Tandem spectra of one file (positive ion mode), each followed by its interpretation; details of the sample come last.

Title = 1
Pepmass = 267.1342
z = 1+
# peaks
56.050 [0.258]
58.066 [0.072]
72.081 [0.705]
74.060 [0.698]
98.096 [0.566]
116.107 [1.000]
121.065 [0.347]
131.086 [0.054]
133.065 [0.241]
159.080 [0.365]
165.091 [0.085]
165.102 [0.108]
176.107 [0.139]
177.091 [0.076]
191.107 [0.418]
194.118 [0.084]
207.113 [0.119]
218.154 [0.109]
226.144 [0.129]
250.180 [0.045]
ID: Tentative composition C13H19N2O4+. Estimated probability 0.59. RT = 2.7 min.
Peak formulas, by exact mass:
56.050: C3H6N+
58.066: C3H8N+
72.081: C4H10N+
74.060: C3H8NO+
98.096: C6H12N+
116.107: C6H14NO+
121.065: C8H9O+
131.086: C10H11+
133.065: C9H9O+
159.080: C11H11O+
165.091: C10H13O2+
165.102: C9H13N2O+
176.107: C11H14NO+
177.091: C11H13O2+
191.107: C12H15O2+
194.118: C11H16NO2+
207.113: C11H15N2O2+

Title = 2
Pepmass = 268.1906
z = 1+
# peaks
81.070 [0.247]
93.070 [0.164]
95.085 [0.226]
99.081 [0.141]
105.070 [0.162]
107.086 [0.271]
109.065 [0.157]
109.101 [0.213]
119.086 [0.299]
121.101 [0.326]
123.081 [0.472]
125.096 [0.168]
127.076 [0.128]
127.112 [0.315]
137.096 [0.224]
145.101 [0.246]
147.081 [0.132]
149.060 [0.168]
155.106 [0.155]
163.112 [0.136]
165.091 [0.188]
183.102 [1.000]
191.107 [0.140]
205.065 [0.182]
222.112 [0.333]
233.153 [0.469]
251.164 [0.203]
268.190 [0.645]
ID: Likely formula C15H22O3 ([M+NH4]+, ion C15H26NO3+). Estimated probability 0.98. RT = 3.4 min.
Peak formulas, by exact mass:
81.070: C6H9+
93.070: C7H9+
95.085: C7H11+
99.081: C6H11O+
105.070: C8H9+
107.086: C8H11+
109.065: C7H9O+
109.101: C8H13+
119.086: C9H11+
121.101: C9H13+
123.081: C8H11O+
125.096: C8H13O+
127.076: C7H11O2+
127.112: C8H15O+
137.096: C9H13O+
145.101: C11H13+
147.081: C10H11O+
155.106: C9H15O2+
163.112: C11H15O+
165.091: C10H13O2+
183.102: C10H15O3+
191.107: C12H15O2+
233.153: C15H21O2+
251.164: C15H23O3+
268.190: C15H26NO3+ precursor

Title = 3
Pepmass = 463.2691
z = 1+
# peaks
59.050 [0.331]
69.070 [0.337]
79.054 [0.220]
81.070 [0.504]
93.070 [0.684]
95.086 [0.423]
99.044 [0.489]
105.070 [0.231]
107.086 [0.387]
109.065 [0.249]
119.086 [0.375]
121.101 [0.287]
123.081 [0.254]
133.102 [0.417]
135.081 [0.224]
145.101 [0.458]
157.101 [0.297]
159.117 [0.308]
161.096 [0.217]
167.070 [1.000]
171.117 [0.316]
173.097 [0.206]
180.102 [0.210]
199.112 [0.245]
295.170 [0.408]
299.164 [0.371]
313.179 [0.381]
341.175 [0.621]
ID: Composition C26H39O7+; not identified further. Estimated probability 0.91. RT = 3.4 min.
Peak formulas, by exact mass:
59.050: C3H7O+
69.070: C5H9+
79.054: C6H7+
81.070: C6H9+
93.070: C7H9+
95.086: C7H11+
99.044: C5H7O2+
105.070: C8H9+
107.086: C8H11+
109.065: C7H9O+
119.086: C9H11+
121.101: C9H13+
123.081: C8H11O+
133.102: C10H13+
135.081: C9H11O+
145.101: C11H13+
157.101: C12H13+
159.117: C12H15+
161.096: C11H13O+
167.070: C9H11O3+
171.117: C13H15+
173.097: C12H13O+
199.112: C14H15O+
299.164: C19H23O3+
313.179: C20H25O3+

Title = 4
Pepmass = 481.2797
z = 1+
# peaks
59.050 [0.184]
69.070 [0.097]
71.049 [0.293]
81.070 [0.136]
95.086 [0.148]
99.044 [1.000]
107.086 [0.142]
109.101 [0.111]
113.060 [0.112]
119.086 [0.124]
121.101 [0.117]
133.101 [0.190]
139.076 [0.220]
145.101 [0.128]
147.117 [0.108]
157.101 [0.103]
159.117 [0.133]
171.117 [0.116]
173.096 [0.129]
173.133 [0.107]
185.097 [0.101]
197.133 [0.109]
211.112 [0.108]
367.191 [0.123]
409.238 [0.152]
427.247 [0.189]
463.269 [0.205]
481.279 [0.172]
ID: Tentative composition C26H41O8+. Estimated probability 0.84. RT = 3.6 min.
Peak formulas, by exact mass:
59.050: C3H7O+
69.070: C5H9+
71.049: C4H7O+
81.070: C6H9+
95.086: C7H11+
99.044: C5H7O2+
107.086: C8H11+
109.101: C8H13+
113.060: C6H9O2+
119.086: C9H11+
121.101: C9H13+
133.101: C10H13+
139.076: C8H11O2+
145.101: C11H13+
147.117: C11H15+
157.101: C12H13+
159.117: C12H15+
171.117: C13H15+
173.096: C12H13O+
173.133: C13H17+
185.097: C13H13O+
197.133: C15H17+
211.112: C15H15O+
367.191: C23H27O4+
409.238: C26H33O4+
427.247: C26H35O5+
463.269: C26H39O7+
481.279: C26H41O8+ precursor

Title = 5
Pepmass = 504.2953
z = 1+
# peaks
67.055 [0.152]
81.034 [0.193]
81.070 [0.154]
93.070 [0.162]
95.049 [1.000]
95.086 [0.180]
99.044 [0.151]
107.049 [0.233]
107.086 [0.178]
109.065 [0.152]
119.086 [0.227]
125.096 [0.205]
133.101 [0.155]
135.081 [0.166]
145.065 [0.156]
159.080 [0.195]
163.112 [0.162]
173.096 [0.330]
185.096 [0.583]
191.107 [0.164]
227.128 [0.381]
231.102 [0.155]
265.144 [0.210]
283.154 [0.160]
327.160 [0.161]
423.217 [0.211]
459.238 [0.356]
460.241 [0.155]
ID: Likely formula C28H38O7 ([M+NH4]+, ion C28H42NO7+). Estimated probability 0.98. RT = 3.9 min.
Peak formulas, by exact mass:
67.055: C5H7+
81.034: C5H5O+
81.070: C6H9+
93.070: C7H9+
95.049: C6H7O+
95.086: C7H11+
99.044: C5H7O2+
107.049: C7H7O+
107.086: C8H11+
109.065: C7H9O+
119.086: C9H11+
125.096: C8H13O+
133.101: C10H13+
135.081: C9H11O+
145.065: C10H9O+
159.080: C11H11O+
163.112: C11H15O+
173.096: C12H13O+
185.096: C13H13O+
191.107: C12H15O2+
227.128: C12H19O4+
231.102: C14H15O3+
265.144: C15H21O4+
283.154: C15H23O5+
327.160: C20H23O4+
423.217: C26H31O5+
459.238: C26H35O7+

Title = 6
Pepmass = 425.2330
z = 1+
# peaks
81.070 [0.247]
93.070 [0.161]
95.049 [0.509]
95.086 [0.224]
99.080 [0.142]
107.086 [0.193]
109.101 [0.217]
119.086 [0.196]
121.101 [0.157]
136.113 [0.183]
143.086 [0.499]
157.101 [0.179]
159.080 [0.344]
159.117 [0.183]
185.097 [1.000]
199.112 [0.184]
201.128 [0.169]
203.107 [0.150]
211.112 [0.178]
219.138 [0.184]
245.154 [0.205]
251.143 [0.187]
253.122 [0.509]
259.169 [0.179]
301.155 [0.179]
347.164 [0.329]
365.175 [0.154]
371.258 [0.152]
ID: Composition C26H33O5+; not identified further. Estimated probability 0.96. RT = 4.0 min.
Peak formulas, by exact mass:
81.070: C6H9+
93.070: C7H9+
95.049: C6H7O+
95.086: C7H11+
99.080: C6H11O+
107.086: C8H11+
109.101: C8H13+
119.086: C9H11+
121.101: C9H13+
143.086: C11H11+
157.101: C12H13+
159.080: C11H11O+
159.117: C12H15+
185.097: C13H13O+
199.112: C14H15O+
201.128: C14H17O+
203.107: C13H15O2+
211.112: C15H15O+
219.138: C14H19O2+
245.154: C16H21O2+
251.143: C18H19O+
253.122: C17H17O2+
259.169: C17H23O2+
347.164: C23H23O3+
365.175: C23H25O4+

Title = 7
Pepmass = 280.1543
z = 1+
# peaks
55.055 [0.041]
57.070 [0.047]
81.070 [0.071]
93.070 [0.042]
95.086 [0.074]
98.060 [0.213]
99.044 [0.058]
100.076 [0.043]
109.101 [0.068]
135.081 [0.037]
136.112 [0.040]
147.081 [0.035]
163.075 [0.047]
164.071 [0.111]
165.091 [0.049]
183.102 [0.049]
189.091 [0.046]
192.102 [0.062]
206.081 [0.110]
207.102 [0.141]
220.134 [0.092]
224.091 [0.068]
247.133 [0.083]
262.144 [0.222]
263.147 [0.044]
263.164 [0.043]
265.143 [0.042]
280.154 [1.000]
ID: Tentative composition C15H22NO4+. Estimated probability 0.53. RT = 4.0 min.
Peak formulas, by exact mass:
55.055: C4H7+
57.070: C4H9+
81.070: C6H9+
93.070: C7H9+
95.086: C7H11+
98.060: C5H8NO+
99.044: C5H7O2+
100.076: C5H10NO+
109.101: C8H13+
135.081: C9H11O+
136.112: C9H14N+
147.081: C10H11O+
163.075: C10H11O2+
164.071: C9H10NO2+
165.091: C10H13O2+
183.102: C10H15O3+
189.091: C12H13O2+
192.102: C11H14NO2+
206.081: C11H12NO3+
207.102: C12H15O3+
220.134: C13H18NO2+
224.091: C11H14NO4+
262.144: C15H20NO3+
280.154: C15H22NO4+ precursor

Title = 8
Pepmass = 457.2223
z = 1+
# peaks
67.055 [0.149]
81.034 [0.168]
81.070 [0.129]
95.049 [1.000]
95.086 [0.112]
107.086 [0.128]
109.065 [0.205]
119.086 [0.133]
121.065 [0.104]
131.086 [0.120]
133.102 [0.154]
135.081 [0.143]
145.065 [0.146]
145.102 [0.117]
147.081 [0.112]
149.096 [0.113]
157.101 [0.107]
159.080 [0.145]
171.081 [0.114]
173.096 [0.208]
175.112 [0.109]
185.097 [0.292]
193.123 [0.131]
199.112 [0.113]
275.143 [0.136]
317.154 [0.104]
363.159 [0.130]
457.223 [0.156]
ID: Composition C26H33O7+; not identified further. Estimated probability 1.00. RT = 4.1 min.
Peak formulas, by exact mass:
67.055: C5H7+
81.034: C5H5O+
81.070: C6H9+
95.049: C6H7O+
95.086: C7H11+
107.086: C8H11+
109.065: C7H9O+
119.086: C9H11+
121.065: C8H9O+
131.086: C10H11+
133.102: C10H13+
135.081: C9H11O+
145.065: C10H9O+
145.102: C11H13+
147.081: C10H11O+
149.096: C10H13O+
157.101: C12H13+
159.080: C11H11O+
171.081: C12H11O+
173.096: C12H13O+
175.112: C12H15O+
185.097: C13H13O+
193.123: C12H17O2+
199.112: C14H15O+
275.143: C20H19O+
363.159: C23H23O4+
457.223: C26H33O7+ precursor

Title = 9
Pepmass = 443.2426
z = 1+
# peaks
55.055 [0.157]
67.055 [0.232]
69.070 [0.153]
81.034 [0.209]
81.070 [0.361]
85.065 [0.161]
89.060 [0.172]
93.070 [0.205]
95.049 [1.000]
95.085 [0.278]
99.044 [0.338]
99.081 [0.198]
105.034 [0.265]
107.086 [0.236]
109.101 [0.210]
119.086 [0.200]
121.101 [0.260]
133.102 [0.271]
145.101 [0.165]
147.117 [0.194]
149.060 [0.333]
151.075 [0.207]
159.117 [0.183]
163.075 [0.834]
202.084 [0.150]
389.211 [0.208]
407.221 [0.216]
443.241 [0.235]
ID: Composition C26H35O6+; not identified further. Estimated probability 0.99. RT = 4.2 min.
Peak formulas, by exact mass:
55.055: C4H7+
67.055: C5H7+
69.070: C5H9+
81.034: C5H5O+
81.070: C6H9+
85.065: C5H9O+
93.070: C7H9+
95.049: C6H7O+
95.085: C7H11+
99.044: C5H7O2+
99.081: C6H11O+
105.034: C7H5O+
107.086: C8H11+
109.101: C8H13+
119.086: C9H11+
121.101: C9H13+
133.102: C10H13+
145.101: C11H13+
147.117: C11H15+
149.060: C9H9O2+
151.075: C9H11O2+
159.117: C12H15+
163.075: C10H11O2+
389.211: C26H29O3+
407.221: C26H31O4+
443.241: C26H35O6+ precursor

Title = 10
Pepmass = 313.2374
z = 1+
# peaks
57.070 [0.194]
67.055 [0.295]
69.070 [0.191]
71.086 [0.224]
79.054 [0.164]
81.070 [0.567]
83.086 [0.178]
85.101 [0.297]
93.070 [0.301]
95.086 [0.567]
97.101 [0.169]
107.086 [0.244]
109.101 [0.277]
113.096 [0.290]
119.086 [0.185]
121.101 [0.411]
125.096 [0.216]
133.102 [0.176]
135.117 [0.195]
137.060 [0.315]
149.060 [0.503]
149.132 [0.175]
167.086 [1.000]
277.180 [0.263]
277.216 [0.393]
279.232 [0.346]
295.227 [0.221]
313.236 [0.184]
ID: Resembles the [M+H]+ spectrum of FA 18:1;O2 (m/z 315.2530); the precursor differs by -H2. That gives C18H32O4 ([M+H]+). The scaffold is a hypothesis. RT = 4.4 min.
Peak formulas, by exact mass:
57.070: C4H9+
67.055: C5H7+
69.070: C5H9+
71.086: C5H11+
79.054: C6H7+
81.070: C6H9+
83.086: C6H11+
85.101: C6H13+
93.070: C7H9+
95.086: C7H11+
97.101: C7H13+
107.086: C8H11+
109.101: C8H13+
113.096: C7H13O+
119.086: C9H11+
121.101: C9H13+
133.102: C10H13+
135.117: C10H15+
149.060: C9H9O2+
149.132: C11H17+
277.216: C18H29O2+
313.236: C18H33O4+ precursor

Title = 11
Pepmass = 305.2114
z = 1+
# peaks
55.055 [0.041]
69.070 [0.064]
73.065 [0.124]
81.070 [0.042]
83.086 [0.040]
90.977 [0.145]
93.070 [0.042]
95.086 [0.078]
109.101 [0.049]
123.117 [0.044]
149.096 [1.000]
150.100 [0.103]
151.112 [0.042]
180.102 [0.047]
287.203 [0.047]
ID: Likely formula C19H28O3 ([M+H]+, ion C19H29O3+). Estimated probability 0.92. RT = 4.6 min.
Ranked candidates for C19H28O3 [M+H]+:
Cc1cc(C)c2c(c1C)OC(C)(CCCC(C)C(=O)O)CC2 (in silico), p=15%
not listed, p=85%
Peak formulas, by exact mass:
55.055: C4H7+
69.070: C5H9+
73.065: C4H9O+
81.070: C6H9+
83.086: C6H11+
93.070: C7H9+
95.086: C7H11+
109.101: C8H13+
123.117: C9H15+
149.096: C10H13O+
151.112: C10H15O+

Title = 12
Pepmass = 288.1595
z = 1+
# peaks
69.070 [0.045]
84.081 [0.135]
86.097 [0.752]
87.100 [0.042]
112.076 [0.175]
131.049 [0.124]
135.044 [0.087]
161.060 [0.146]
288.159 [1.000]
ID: Composition C17H22NO3+; not identified further. Likely class: Benzodioxoles. Estimated probability 1.00. RT = 4.6 min.
Peak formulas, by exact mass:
69.070: C5H9+
84.081: C5H10N+
86.097: C5H12N+
112.076: C6H10NO+
131.049: C9H7O+
135.044: C8H7O2+
161.060: C10H9O2+
288.159: C17H22NO3+ precursor

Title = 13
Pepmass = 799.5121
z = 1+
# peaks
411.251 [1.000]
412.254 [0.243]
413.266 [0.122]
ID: Composition C48H72NaO8+; not identified further. Likely class: Steroids and steroid derivatives. Estimated probability 1.00. RT = 4.8 min.
Peak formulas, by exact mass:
411.251: C24H36NaO4+
413.266: C24H38NaO4+

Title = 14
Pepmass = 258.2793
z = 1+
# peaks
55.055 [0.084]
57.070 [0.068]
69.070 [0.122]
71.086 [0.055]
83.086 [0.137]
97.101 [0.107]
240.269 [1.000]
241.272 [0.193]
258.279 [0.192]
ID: Likely formula C16H35NO ([M+H]+, ion C16H36NO+). Estimated probability 0.97. RT = 5.0 min.
Ranked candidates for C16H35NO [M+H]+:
1-aminohexadecan-2-ol, CCCCCCCCCCCCCCC(O)CN, p=22%
CCCCCCCCCCCCC(O)CCCN (in silico), p=3%
not listed, p=75%
Peak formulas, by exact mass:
55.055: C4H7+
57.070: C4H9+
69.070: C5H9+
71.086: C5H11+
83.086: C6H11+
97.101: C7H13+
240.269: C16H34N+
258.279: C16H36NO+ precursor

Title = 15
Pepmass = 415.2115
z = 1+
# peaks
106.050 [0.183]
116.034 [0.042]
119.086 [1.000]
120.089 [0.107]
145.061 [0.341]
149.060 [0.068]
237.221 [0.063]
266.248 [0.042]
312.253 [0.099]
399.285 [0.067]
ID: Composition C24H31O6+; not identified further. Estimated probability 0.96. RT = 5.1 min.
Ranked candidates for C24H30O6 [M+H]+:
Austinoneol, C=C1C2(C)CC3=C(C)C4(C=CC(=O)OC4(C)C)CCC3(C)C1(C(=O)OC)C(=O)C2O, p=14%
Dimethyldibenzylidene sorbitol, Cc1ccc(C2OC3COC(c4ccc(C)c(C)c4)OC3C(C(O)CO)O2)cc1C, p=3%
not listed, p=83%
Peak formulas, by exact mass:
119.086: C9H11+
149.060: C9H9O2+

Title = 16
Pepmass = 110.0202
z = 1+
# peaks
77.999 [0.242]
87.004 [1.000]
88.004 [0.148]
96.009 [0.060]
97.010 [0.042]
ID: No confident match or formula. RT = 5.2 min

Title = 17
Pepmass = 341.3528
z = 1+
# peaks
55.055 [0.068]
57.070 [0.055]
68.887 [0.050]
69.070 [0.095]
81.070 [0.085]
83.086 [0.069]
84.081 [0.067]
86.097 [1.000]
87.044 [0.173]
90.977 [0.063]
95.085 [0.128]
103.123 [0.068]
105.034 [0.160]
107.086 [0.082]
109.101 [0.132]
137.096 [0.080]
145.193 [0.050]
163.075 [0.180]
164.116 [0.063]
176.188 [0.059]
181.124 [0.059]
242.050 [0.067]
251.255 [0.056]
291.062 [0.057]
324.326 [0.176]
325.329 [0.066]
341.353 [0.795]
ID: Likely formula C21H44N2O ([M+H]+, ion C21H45N2O+). Likely class: Fatty Acyls. Estimated probability 0.87. RT = 5.3 min.
Peak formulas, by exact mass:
55.055: C4H7+
57.070: C4H9+
69.070: C5H9+
81.070: C6H9+
83.086: C6H11+
84.081: C5H10N+
86.097: C5H12N+
95.085: C7H11+
103.123: C5H15N2+
107.086: C8H11+
109.101: C8H13+
137.096: C9H13O+
324.326: C21H42NO+
341.353: C21H45N2O+ precursor

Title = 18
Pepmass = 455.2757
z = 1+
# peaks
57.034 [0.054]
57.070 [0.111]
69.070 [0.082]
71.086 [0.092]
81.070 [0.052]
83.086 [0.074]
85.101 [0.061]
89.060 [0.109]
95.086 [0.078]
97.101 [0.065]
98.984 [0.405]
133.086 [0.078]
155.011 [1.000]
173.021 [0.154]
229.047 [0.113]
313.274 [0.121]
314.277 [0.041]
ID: Likely formula C21H43O8P ([M+H]+, ion C21H44O8P+). Likely class: Glycerophospholipids. Estimated probability 0.95. RT = 5.3 min.
Peak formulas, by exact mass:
57.034: C3H5O+
57.070: C4H9+
69.070: C5H9+
71.086: C5H11+
81.070: C6H9+
83.086: C6H11+
85.101: C6H13+
89.060: C4H9O2+
95.086: C7H11+
97.101: C7H13+
98.984: H4O4P+
133.086: C6H13O3+
155.011: C3H8O5P+
173.021: C3H10O6P+
229.047: C6H14O7P+
313.274: C19H37O3+

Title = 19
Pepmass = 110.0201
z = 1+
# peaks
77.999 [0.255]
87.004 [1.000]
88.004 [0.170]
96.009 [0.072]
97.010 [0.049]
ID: No confident match or formula. RT = 5.4 min

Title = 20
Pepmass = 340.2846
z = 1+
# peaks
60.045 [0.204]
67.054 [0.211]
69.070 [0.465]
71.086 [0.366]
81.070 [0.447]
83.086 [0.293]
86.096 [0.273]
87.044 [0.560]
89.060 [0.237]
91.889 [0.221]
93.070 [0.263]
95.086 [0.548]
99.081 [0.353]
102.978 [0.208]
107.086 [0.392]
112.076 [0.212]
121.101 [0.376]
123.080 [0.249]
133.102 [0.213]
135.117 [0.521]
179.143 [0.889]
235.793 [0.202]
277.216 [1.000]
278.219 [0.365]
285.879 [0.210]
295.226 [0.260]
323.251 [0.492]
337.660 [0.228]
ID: Composition C20H38NO3+; not identified further. Estimated probability 0.99. RT = 5.6 min.
Peak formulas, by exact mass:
60.045: C2H6NO+
67.054: C5H7+
69.070: C5H9+
71.086: C5H11+
81.070: C6H9+
83.086: C6H11+
86.096: C5H12N+
87.044: C4H7O2+
93.070: C7H9+
95.086: C7H11+
99.081: C6H11O+
107.086: C8H11+
112.076: C6H10NO+
121.101: C9H13+
123.080: C8H11O+
133.102: C10H13+
135.117: C10H15+
179.143: C12H19O+
277.216: C18H29O2+
295.226: C18H31O3+

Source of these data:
Organism or sample type: Homo sapiens
Acquired on: Q Exactive
Study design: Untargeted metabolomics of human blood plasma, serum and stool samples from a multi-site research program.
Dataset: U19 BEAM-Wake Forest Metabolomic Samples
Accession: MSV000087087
